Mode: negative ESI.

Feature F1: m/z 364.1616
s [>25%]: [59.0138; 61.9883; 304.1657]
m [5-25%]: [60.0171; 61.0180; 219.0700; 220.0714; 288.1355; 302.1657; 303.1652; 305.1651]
No annotation. Collision energy 27.5.

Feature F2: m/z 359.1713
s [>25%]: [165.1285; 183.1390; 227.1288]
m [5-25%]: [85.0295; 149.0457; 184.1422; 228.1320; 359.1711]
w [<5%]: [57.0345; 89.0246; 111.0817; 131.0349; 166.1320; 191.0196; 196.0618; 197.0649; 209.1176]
Ion formula C17H27O8-; adduct and structure open. Collision energy 27.5.
Annotated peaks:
- 85.0295 = C4H5O2-
- 149.0457 = C5H9O5-
- 165.1285 = C11H17O-
- 183.1390 = C11H19O2-
- 227.1288 = C12H19O4-
- 359.1711 = precursor

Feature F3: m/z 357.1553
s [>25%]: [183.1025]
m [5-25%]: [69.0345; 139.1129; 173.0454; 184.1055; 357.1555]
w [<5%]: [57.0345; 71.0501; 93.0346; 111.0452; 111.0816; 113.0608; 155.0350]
Best ion formula, uncertain: C17H25O8-. Collision energy 27.5.
Annotated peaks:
- 57.0345 = C3H5O-
- 69.0345 = C4H5O-
- 139.1129 = C9H15O-
- 173.0454 = C7H9O5-
- 183.1025 = C10H15O3-
- 357.1555 = precursor

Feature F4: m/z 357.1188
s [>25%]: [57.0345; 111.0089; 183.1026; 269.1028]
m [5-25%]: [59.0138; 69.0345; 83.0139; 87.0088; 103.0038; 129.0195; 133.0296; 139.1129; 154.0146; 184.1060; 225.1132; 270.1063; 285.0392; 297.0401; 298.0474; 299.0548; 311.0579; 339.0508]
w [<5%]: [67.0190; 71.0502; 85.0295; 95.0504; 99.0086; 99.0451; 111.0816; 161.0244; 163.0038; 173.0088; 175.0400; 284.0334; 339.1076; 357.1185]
Likely formula C16H22O9 ([M-H]-, ion C16H21O9-). Collision energy 27.5.
Annotated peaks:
- 57.0345 = C3H5O-
- 59.0138 = C2H3O2-
- 69.0345 = C4H5O-
- 83.0139 = C4H3O2-
- 85.0295 = C4H5O2-
- 87.0088 = C3H3O3-
- 99.0451 = C5H7O2-
- 103.0038 = C3H3O4-
- 111.0089 = C5H3O3-
- 111.0816 = C7H11O-
- 129.0195 = C5H5O4-
- 133.0296 = C8H5O2-
- 139.1129 = C9H15O-
- 183.1026 = C10H15O3-
- 225.1132 = C12H17O4-
- 269.1028 = C13H17O6- (C3H4O3 lost)
- 357.1185 = precursor

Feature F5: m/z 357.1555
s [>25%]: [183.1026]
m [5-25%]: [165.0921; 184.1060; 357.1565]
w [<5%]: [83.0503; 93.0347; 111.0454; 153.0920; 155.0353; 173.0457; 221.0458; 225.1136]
Best ion formula, uncertain: C17H25O8-. Collision energy 27.5.
Annotated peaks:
- 165.0921 = C10H13O2-
- 173.0457 = C7H9O5-
- 183.1026 = C10H15O3-
- 357.1565 = precursor

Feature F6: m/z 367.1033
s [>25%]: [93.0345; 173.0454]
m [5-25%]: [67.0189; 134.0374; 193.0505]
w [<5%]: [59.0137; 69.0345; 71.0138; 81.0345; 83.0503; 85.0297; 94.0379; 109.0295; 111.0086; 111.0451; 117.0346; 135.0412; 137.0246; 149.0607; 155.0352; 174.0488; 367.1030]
Neutral formula C17H20O9 ([M-H]-); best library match 4-Feruloylquinic acid, SMILES COc1cc(C=CC(=O)OC2C(O)CC(O)(C(=O)O)CC2O)ccc1O. Collision energy 27.5.
Annotated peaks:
- 59.0137 = C2H3O2- acetate or sugar cross-ring ion
- 67.0189 = C4H3O-
- 69.0345 = C4H5O-
- 71.0138 = C3H3O2-
- 81.0345 = C5H5O-
- 83.0503 = C5H7O-
- 85.0297 = C4H5O2-
- 93.0345 = C6H5O-
- 109.0295 = C6H5O2-
- 111.0086 = C5H3O3-
- 111.0451 = C6H7O2-
- 117.0346 = C8H5O-
- 134.0374 = C8H6O2-•
- 137.0246 = C7H5O3-
- 149.0607 = C9H9O2- (*C=Cc1ccc(O)c(OC)c1)
- 155.0352 = C7H7O4-
- 173.0454 = C7H9O5- (*C1C(O)CC(O)(C(=O)O)CC1O)
- 193.0505 = C10H9O4- (*OC(=O)C=Cc1ccc(O)c(OC)c1)
- 367.1030 = precursor

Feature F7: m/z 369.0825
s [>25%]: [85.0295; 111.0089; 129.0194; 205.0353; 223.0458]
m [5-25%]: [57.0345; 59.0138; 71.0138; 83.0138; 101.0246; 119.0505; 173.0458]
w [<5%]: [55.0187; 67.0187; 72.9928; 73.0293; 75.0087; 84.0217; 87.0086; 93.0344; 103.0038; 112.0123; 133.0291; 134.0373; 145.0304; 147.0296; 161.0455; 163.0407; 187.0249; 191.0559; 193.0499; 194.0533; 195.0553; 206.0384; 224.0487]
Likely formula C16H18O10 ([M-H]-, ion C16H17O10-). Collision energy 27.5.
Candidates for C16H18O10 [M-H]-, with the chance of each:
- COC(C(O)C(=O)O)C(O)C(OC(=O)C=Cc1ccc(O)cc1)C(=O)O (in silico) (0.09)
- COC(C(OC(=O)C=Cc1ccc(O)cc1)C(=O)O)C(O)C(O)C(=O)O (in silico) (0.04)
- other (0.87)
Annotated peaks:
- 57.0345 = C3H5O-
- 59.0138 = C2H3O2-
- 71.0138 = C3H3O2-
- 83.0138 = C4H3O2-
- 85.0295 = C4H5O2-
- 101.0246 = C4H5O3-
- 111.0089 = C5H3O3-
- 119.0505 = C8H7O-
- 129.0194 = C5H5O4-
- 163.0407 = C9H7O3-
- 173.0458 = C7H9O5-
- 205.0353 = C7H9O7-
- 223.0458 = C7H11O8-

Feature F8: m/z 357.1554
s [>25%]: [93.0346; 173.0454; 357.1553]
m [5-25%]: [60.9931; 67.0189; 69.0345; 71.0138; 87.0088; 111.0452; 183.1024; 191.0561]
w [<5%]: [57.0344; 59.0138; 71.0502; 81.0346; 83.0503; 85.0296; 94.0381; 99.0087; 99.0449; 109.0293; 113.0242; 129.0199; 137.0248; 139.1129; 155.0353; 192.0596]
Likely formula C17H26O8 ([M-H]-, ion C17H25O8-). Collision energy 27.5.
Annotated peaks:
- 60.9931 = CHO3-
- 67.0189 = C4H3O-
- 69.0345 = C4H5O-
- 71.0138 = C3H3O2-
- 87.0088 = C3H3O3-
- 93.0346 = C6H5O-
- 111.0452 = C6H7O2-
- 173.0454 = C7H9O5-
- 183.1024 = C10H15O3-
- 191.0561 = C7H11O6-
- 357.1553 = precursor

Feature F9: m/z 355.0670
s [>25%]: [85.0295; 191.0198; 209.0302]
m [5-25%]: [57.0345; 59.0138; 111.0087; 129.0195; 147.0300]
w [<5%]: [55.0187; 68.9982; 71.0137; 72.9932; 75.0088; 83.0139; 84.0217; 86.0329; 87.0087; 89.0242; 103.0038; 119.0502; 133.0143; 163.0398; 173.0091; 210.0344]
[M-H]- of C15H16O10. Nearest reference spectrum Coumaroyl + C6H9O8, O=C(C=Cc1ccc(O)cc1)OC(C(=O)O)C(O)C(O)C(O)C(=O)O; the fit is partial, so an isomer is as likely. Collision energy 27.5.
Annotated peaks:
- 59.0138 = C2H3O2-
- 71.0137 = C3H3O2-
- 75.0088 = C2H3O3-
- 85.0295 = C4H5O2-
- 87.0087 = C3H3O3-
- 89.0242 = C3H5O3-
- 111.0087 = C5H3O3-
- 147.0300 = C5H7O5-
- 163.0398 = C9H7O3-
- 191.0198 = C6H7O7-
- 209.0302 = C6H9O8-

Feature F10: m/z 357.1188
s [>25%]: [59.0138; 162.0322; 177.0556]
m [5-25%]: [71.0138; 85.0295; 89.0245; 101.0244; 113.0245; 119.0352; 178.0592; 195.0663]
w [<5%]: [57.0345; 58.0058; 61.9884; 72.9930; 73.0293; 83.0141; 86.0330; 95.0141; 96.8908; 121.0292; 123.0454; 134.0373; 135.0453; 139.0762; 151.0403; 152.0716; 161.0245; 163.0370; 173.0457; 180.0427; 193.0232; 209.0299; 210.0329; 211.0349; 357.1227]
Likely formula C16H22O9 ([M-H]-, ion C16H21O9-). Collision energy 27.5.
Annotated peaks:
- 59.0138 = C2H3O2-
- 71.0138 = C3H3O2-
- 85.0295 = C4H5O2-
- 89.0245 = C3H5O3-
- 101.0244 = C4H5O3-
- 113.0245 = C5H5O3-
- 119.0352 = C4H7O4-
- 162.0322 = C9H6O3-•
- 177.0556 = C10H9O3-
- 195.0663 = C10H11O4-
- 357.1227 = precursor

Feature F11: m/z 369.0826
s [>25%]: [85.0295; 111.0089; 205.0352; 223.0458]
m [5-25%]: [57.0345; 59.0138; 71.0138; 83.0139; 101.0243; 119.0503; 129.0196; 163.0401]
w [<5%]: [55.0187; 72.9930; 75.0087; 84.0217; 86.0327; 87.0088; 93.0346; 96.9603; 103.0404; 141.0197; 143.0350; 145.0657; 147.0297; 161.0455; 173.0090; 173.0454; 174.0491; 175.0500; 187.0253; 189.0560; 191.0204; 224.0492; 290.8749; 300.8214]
Likely formula C16H18O10 ([M-H]-, ion C16H17O10-). Collision energy 27.5.
Candidates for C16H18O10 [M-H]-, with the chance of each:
- COC(C(O)C(=O)O)C(O)C(OC(=O)C=Cc1ccc(O)cc1)C(=O)O (in silico) (0.09)
- COC(C(OC(=O)C=Cc1ccc(O)cc1)C(=O)O)C(O)C(O)C(=O)O (in silico) (0.04)
- other (0.87)
Annotated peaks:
- 57.0345 = C3H5O-
- 59.0138 = C2H3O2-
- 71.0138 = C3H3O2-
- 83.0139 = C4H3O2-
- 85.0295 = C4H5O2-
- 101.0243 = C4H5O3-
- 111.0089 = C5H3O3-
- 119.0503 = C8H7O-
- 129.0196 = C5H5O4-
- 163.0401 = C9H7O3-
- 191.0204 = C6H7O7-
- 205.0352 = C7H9O7-
- 223.0458 = C7H11O8-

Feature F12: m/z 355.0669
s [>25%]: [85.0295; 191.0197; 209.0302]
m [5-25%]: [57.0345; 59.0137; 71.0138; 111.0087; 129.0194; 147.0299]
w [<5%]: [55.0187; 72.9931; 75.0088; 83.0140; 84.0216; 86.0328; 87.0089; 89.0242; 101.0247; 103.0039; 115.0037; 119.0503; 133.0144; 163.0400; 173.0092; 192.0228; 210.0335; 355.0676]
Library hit: Coumaroyl + C6H9O8; C15H16O10; [M-H]-; O=C(C=Cc1ccc(O)cc1)OC(C(=O)O)C(O)C(O)C(O)C(=O)O. Collision energy 27.5.
Annotated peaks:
- 59.0137 = C2H3O2- acetate or sugar cross-ring ion
- 71.0138 = C3H3O2-
- 75.0088 = C2H3O3-
- 85.0295 = C4H5O2-
- 87.0089 = C3H3O3-
- 89.0242 = C3H5O3-
- 111.0087 = C5H3O3-
- 147.0299 = C5H7O5-
- 163.0400 = C9H7O3- coumarate
- 191.0197 = C6H7O7- (*C(C(=O)O)C(O)C(O)C(O)C(=O)O)
- 209.0302 = C6H9O8- (*OC(C(=O)O)C(O)C(O)C(O)C(=O)O)
- 355.0676 = precursor

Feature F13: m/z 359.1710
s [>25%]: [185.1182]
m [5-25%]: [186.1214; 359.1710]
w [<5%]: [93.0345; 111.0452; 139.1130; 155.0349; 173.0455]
Ion formula C17H27O8-; adduct and structure open. Collision energy 27.5.
Annotated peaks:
- 173.0455 = C7H9O5-
- 185.1182 = C10H17O3-
- 359.1710 = precursor

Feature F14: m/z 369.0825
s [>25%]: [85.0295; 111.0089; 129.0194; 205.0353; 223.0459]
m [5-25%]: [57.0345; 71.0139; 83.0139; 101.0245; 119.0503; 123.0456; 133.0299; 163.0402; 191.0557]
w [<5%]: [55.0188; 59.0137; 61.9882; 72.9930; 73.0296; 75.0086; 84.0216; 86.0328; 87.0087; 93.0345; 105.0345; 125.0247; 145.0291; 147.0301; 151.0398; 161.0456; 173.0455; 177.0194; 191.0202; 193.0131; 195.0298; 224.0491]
Likely formula C16H18O10 ([M-H]-, ion C16H17O10-). Collision energy 27.5.
Candidates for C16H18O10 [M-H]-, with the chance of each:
- COC(C(O)C(=O)O)C(O)C(OC(=O)C=Cc1ccc(O)cc1)C(=O)O (in silico) (0.09)
- COC(C(OC(=O)C=Cc1ccc(O)cc1)C(=O)O)C(O)C(O)C(=O)O (in silico) (0.04)
- other (0.87)
Annotated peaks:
- 55.0188 = C3H3O-
- 57.0345 = C3H5O-
- 59.0137 = C2H3O2-
- 71.0139 = C3H3O2-
- 83.0139 = C4H3O2-
- 85.0295 = C4H5O2-
- 101.0245 = C4H5O3-
- 111.0089 = C5H3O3-
- 119.0503 = C8H7O-
- 123.0456 = C7H7O2-
- 129.0194 = C5H5O4-
- 133.0299 = C8H5O2-
- 151.0398 = C8H7O3-
- 163.0402 = C9H7O3-
- 173.0455 = C7H9O5-
- 191.0557 = C7H11O6-
- 205.0353 = C7H9O7-
- 223.0459 = C7H11O8-

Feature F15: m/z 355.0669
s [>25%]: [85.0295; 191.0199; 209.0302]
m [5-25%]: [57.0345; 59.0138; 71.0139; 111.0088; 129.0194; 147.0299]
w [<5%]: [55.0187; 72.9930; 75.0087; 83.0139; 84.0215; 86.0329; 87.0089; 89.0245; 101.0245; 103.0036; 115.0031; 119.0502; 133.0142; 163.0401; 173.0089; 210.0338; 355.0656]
Formula C15H16O10, ion [M-H]-. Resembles Coumaroyl + C6H9O8 (O=C(C=Cc1ccc(O)cc1)OC(C(=O)O)C(O)C(O)C(O)C(=O)O) but not peak for peak; possibly an isomer. Collision energy 27.5.
Annotated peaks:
- 59.0138 = C2H3O2-
- 71.0139 = C3H3O2-
- 75.0087 = C2H3O3-
- 85.0295 = C4H5O2-
- 87.0089 = C3H3O3-
- 89.0245 = C3H5O3-
- 111.0088 = C5H3O3-
- 147.0299 = C5H7O5-
- 163.0401 = C9H7O3-
- 191.0199 = C6H7O7-
- 209.0302 = C6H9O8-
- 355.0656 = precursor

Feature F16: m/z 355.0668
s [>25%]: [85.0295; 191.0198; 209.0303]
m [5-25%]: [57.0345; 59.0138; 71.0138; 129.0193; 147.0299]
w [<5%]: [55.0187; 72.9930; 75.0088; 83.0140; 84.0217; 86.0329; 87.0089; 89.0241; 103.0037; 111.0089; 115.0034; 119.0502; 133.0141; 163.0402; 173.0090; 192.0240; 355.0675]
Tentative: Coumaroyl + C6H9O8 (C15H16O10, [M-H]-), C(O)(C(=O)O)C(O)C(O)C(OC(=O)C=Cc1ccc(O)cc1)C(=O)O, or a close isomer. Collision energy 27.5.
Annotated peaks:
- 59.0138 = C2H3O2-
- 71.0138 = C3H3O2-
- 75.0088 = C2H3O3-
- 85.0295 = C4H5O2-
- 87.0089 = C3H3O3-
- 89.0241 = C3H5O3-
- 111.0089 = C5H3O3-
- 147.0299 = C5H7O5-
- 163.0402 = C9H7O3-
- 191.0198 = C6H7O7-
- 209.0303 = C6H9O8-
- 355.0675 = precursor

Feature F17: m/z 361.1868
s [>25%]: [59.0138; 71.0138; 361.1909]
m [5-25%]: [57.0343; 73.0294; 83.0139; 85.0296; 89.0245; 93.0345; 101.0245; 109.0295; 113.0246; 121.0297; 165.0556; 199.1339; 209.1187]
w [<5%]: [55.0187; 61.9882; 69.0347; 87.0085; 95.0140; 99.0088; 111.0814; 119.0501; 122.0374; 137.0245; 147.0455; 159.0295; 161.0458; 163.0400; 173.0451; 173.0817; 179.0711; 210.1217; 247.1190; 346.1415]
No confident match or formula. Collision energy 27.5.

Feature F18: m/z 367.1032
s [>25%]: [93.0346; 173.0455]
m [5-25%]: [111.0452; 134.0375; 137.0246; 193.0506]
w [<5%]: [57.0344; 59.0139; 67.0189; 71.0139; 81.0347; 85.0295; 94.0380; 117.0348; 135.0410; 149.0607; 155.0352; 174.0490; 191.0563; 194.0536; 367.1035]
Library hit: 4-Feruloylquinic acid; C17H20O9; [M-H]-; O=C(O)C1(O)CC(O)C(OC(=O)C=Cc2ccc(O)c(OC)c2)C(O)C1. Collision energy 27.5.
Annotated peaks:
- 57.0344 = C3H5O-
- 59.0139 = C2H3O2- acetate or sugar cross-ring ion
- 67.0189 = C4H3O-
- 71.0139 = C3H3O2-
- 81.0347 = C5H5O-
- 85.0295 = C4H5O2-
- 93.0346 = C6H5O-
- 111.0452 = C6H7O2-
- 117.0348 = C8H5O-
- 134.0375 = C8H6O2-•
- 137.0246 = C7H5O3-
- 149.0607 = C9H9O2- (*C=Cc1ccc(O)c(OC)c1)
- 155.0352 = C7H7O4-
- 173.0455 = C7H9O5- (*C1C(O)CC(O)(C(=O)O)CC1O)
- 191.0563 = C7H11O6- quinate
- 193.0506 = C10H9O4- (*OC(=O)C=Cc1ccc(O)c(OC)c1)
- 367.1035 = precursor

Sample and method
Organism listed for the study: Biancaea decapetala
Acquired on: Q Exactive
Project: Reference metabolome of Biancaea decapetala, several tissues, redundant spectra removed
